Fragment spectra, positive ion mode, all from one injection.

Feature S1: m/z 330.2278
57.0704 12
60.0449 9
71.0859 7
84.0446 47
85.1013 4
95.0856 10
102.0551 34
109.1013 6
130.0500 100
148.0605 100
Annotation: Putatively glutamate dodecanoic acid (C17H31NO5, [M+H]+): C(C)CCCCCCCCCC(=O)NC(CCC(=O)O)C(=O)O The spectrum does not place double bonds or branches. Retention time: 283 s.
Peaks:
- 148.0605 = C5H10NO4+ loss of C12H22O
- 130.0500 = C5H8NO3+
- 109.1013 = C8H13+
- 102.0551 = C4H8NO2+
- 95.0856 = C7H11+
- 85.1013 = C6H13+
- 84.0446 = C4H6NO+
- 71.0859 = C5H11+
- 57.0704 = C4H9+

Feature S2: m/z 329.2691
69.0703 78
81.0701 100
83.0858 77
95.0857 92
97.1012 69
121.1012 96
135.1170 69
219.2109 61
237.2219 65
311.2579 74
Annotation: Lipid MG 16:1 (C19H36O4, [M+H]+); chains and positions are not fixed. (p = 0.98). Retention time: 288 s.
Peaks:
- 311.2579 = C19H35O3+ loss of H2O
- 237.2219 = C16H29O+ loss of C3H8O3
- 219.2109 = C16H27+ loss of C3H10O4
- 135.1170 = C10H15+ loss of C9H22O4
- 121.1012 = C9H13+
- 97.1012 = C7H13+
- 95.0857 = C7H11+
- 83.0858 = C6H11+
- 81.0701 = C6H9+
- 69.0703 = C5H9+

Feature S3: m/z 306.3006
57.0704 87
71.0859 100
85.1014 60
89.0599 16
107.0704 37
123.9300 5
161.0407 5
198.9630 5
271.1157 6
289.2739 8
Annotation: C17H40NO3+; most likely C17H36O3 as [M+NH4]+. No structure assigned. Class: Organooxygen compounds. (p = 0.94). Retention time: 289 s.
Possible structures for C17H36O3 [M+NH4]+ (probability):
- 2-[2-(11-methyldodecoxy)ethoxy]ethanol, CC(C)CCCCCCCCCCOCCOCCO 0.07
- 2-(2-tridecoxyethoxy)ethanol, CCCCCCCCCCCCCOCCOCCO 0.06
- other 0.87
Peaks:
- 289.2739 = C17H37O3+ loss of NH3
- 107.0704 = C4H11O3+ loss of C13H29N
- 85.1014 = C6H13+
- 71.0859 = C5H11+
- 57.0704 = C4H9+

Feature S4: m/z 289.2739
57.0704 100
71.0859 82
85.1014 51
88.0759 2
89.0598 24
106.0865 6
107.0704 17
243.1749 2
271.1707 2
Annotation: The ion is C17H37O3+. Class: Organooxygen compounds. (p = 1.00). Retention time: 293 s.
Peaks:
- 107.0704 = C4H11O3+ loss of C13H26
- 85.1014 = C6H13+
- 71.0859 = C5H11+
- 57.0704 = C4H9+

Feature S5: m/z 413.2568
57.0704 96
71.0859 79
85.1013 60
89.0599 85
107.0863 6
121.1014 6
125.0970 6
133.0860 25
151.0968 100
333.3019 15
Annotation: C19H41O7S+; most likely C19H40O7S as [M+H]+. No structure assigned. Class: Organic sulfuric acids and derivatives. (p = 0.92). Retention time: 297 s.
Possible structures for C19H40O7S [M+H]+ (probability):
- 2-[2-(2-tridecoxyethoxy)ethoxy]ethyl hydrogen sulfate, CCCCCCCCCCCCCOCCOCCOCCOS(=O)(=O)O 0.30
- other 0.70
Peaks:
- 151.0968 = C6H15O4+
- 133.0860 = C6H13O3+
- 125.0970 = C8H13O+
- 121.1014 = C9H13+
- 107.0863 = C8H11+
- 89.0599 = C4H9O2+
- 85.1013 = C6H13+
- 71.0859 = C5H11+
- 57.0704 = C4H9+

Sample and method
Organism or sample type: Homo sapiens
Acquired on: Q Exactive
Run details: material: skin swab
Project: Pharm vs Control Skin study
